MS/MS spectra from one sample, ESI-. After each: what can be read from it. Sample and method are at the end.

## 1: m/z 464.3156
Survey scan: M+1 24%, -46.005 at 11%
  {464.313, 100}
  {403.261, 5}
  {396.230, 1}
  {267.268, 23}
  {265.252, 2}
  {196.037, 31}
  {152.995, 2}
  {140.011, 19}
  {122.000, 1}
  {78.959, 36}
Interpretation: Composition C23H47NO6P-; not identified further. Likely class: Glycerophospholipids. Retention time: 11.2 min. CE 35.
Peak assignments: 78.959: O3P-; 122.000: C2H5NO3P-; 140.011: C2H7NO4P-; 152.995: C3H6O5P-; 196.037: C5H11NO5P-; 265.252: C18H33O-; 267.268: C18H35O-; 403.261: C21H40O5P- (loss of C2H7NO); 464.313: C23H47NO6P- (precursor)

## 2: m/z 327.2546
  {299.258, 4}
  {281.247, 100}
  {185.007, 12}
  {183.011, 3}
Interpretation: Composition C19H35O4-; not identified further. Likely class: Fatty Acyls. Retention time: 11.1 min. CE 35.
Peak assignments: 281.247: C18H33O2- (loss of CH2O2); 299.258: C18H35O3- (loss of CO)

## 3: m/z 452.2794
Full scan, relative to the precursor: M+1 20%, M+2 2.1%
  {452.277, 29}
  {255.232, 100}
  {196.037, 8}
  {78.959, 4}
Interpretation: lysophosphatidylethanolamine; LPE 16:0; C21H44NO7P; [M-H]-. Retention time: 11.2 min. CE 35.
Peak assignments: 78.959: O3P-; 196.037: C5H11NO5P-; 255.232: C16H31O2-; 452.277: C21H43NO7P- (precursor)

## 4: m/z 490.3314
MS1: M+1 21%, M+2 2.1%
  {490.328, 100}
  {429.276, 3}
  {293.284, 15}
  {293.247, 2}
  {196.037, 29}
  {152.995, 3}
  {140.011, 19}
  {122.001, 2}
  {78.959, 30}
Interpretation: Composition C25H49NO6P-; not identified further. Likely class: Glycerophospholipids. Retention time: 11.2 min. CE 35.
Peak assignments: 78.959: O3P-; 122.001: C2H5NO3P-; 140.011: C2H7NO4P-; 152.995: C3H6O5P-; 196.037: C5H11NO5P-; 293.247: C19H33O2-; 293.284: C20H37O-; 429.276: C23H42O5P- (loss of C2H7NO); 490.328: C25H49NO6P- (precursor)

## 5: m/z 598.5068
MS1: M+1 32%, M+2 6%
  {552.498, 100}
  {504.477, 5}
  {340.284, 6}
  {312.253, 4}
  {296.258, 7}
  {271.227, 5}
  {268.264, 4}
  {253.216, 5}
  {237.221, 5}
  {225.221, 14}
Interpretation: Composition C35H68NO6-; not identified further. Likely class: Sphingolipids. Retention time: 11.2 min. CE 35.
Peak assignments: 225.221: C15H29O-; 237.221: C16H29O-; 253.216: C16H29O2-; 268.264: C17H34NO-; 271.227: C16H31O3-; 296.258: C18H34NO2-; 312.253: C18H34NO3-; 340.284: C20H38NO3-; 504.477: C33H62NO2- (loss of C2H6O4); 552.498: C34H66NO4- (loss of CH2O2)

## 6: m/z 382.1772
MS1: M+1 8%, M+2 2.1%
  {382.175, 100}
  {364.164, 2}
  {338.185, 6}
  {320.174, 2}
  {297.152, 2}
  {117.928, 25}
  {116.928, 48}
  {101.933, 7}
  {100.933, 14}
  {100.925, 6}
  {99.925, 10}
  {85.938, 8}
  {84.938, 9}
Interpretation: Unassigned. Retention time: 11.2 min. CE 35.

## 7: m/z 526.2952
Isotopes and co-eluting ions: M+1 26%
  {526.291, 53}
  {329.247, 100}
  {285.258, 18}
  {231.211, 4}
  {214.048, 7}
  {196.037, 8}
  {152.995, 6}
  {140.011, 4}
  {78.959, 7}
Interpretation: Level 3: LPE 22:5 | C27H46NO7P | [M-H]-. Retention time: 11.1 min. CE 35.
Peak assignments: 78.959: O3P-; 140.011: C2H7NO4P-; 152.995: C3H6O5P-; 196.037: C5H11NO5P-; 214.048: C5H13NO6P-; 285.258: C21H33-; 329.247: C22H33O2-; 526.291: C27H45NO7P- (precursor)

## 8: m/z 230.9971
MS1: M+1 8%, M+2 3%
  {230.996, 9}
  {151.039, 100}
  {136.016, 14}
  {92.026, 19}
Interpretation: C8H7O6S-; most likely C8H8O6S as [M-H]-. No structure assigned. Retention time: 11.1 min. CE 35.
Candidates for C8H8O6S [M-H]-, with the chance of each: methyl-4-hydroxybenzoate O-sulfate, COC(=O)c1ccc(OS(=O)(=O)O)cc1 (49%); Vanillin-4-sulfate, COc1cc(C=O)ccc1OS(=O)(=O)O (4%); COC(=O)c1cccc(OS(=O)(=O)O)c1 (in silico) (3%); something else (44%)
Peak assignments: 92.026: C6H4O-•; 136.016: C7H4O3-•; 151.039: C8H7O3- (loss of SO3); 230.996: C8H7O6S- (precursor)

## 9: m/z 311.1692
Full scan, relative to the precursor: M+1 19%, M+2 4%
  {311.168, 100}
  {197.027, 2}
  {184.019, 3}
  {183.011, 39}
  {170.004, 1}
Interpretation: Composition C17H27O3S-; not identified further. Likely class: Benzene and substituted derivatives. Retention time: 11.2 min. CE 35.
Peak assignments: 183.011: C8H7O3S-; 197.027: C9H9O3S-; 311.168: C17H27O3S- (precursor)

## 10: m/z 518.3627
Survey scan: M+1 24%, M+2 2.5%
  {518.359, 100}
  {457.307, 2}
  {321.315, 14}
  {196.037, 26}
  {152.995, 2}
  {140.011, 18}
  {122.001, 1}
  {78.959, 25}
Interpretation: Composition C27H53NO6P-; not identified further. Likely class: Glycerophospholipids. Retention time: 11.2 min. CE 35.
Peak assignments: 78.959: O3P-; 140.011: C2H7NO4P-; 152.995: C3H6O5P-; 196.037: C5H11NO5P-; 321.315: C22H41O-; 457.307: C25H46O5P- (loss of C2H7NO); 518.359: C27H53NO6P- (precursor)

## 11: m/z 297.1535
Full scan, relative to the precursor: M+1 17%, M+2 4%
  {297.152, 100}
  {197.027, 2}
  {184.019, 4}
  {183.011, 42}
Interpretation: C16H25O3S-; most likely C16H26O3S as [M-H]-. No structure assigned. Likely class: Benzene and substituted derivatives. Retention time: 11.2 min. CE 35.
Candidates for C16H26O3S [M-H]-, with the chance of each: 4-decan-3-ylbenzenesulfonic acid, CCCCCCCC(CC)c1ccc(S(=O)(=O)O)cc1 (19%); 4-decan-2-ylbenzenesulfonic acid, CCCCCCCCC(C)c1ccc(S(=O)(=O)O)cc1 (7%); 4-decylbenzenesulfonic acid, CCCCCCCCCCc1ccc(S(=O)(=O)O)cc1 (5%); 4-decan-5-ylbenzenesulfonic acid, CCCCCC(CCCC)c1ccc(S(=O)(=O)O)cc1 (4%); C10-LAS, CCCCCCC(CCC)c1ccc(S(=O)(=O)O)cc1 (4%); something else (61%)
Peak assignments: 183.011: C8H7O3S-; 197.027: C9H9O3S-; 297.152: C16H25O3S- (precursor)

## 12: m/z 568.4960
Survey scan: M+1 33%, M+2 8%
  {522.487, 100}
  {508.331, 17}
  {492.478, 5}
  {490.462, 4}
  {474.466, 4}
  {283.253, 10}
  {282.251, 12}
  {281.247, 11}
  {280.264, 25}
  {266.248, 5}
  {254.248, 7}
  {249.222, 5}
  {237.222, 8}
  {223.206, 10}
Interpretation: C34H66NO5-; most likely C33H65NO3 as [M+HCOO]-. No structure assigned. Likely class: Sphingolipids. Retention time: 11.2 min. CE 35.
Peak assignments: 223.206: C15H27O-; 237.222: C16H29O-; 249.222: C17H29O-; 254.248: C16H32NO-; 266.248: C17H32NO-; 280.264: C18H34NO-; 281.247: C18H33O2-; 474.466: C32H60NO- (loss of C2H6O4); 490.462: C32H60NO2- (loss of C2H6O3); 492.478: C32H62NO2- (loss of C2H4O3); 522.487: C33H64NO3- (loss of CH2O2)

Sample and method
Organism: Homo sapiens
Mass spectrometer: Thermo Fusion Tribrid Orbitrap
Treatment: before FMT-AID
Clinical group: ulcerative colitis
Material: colon biopsy
This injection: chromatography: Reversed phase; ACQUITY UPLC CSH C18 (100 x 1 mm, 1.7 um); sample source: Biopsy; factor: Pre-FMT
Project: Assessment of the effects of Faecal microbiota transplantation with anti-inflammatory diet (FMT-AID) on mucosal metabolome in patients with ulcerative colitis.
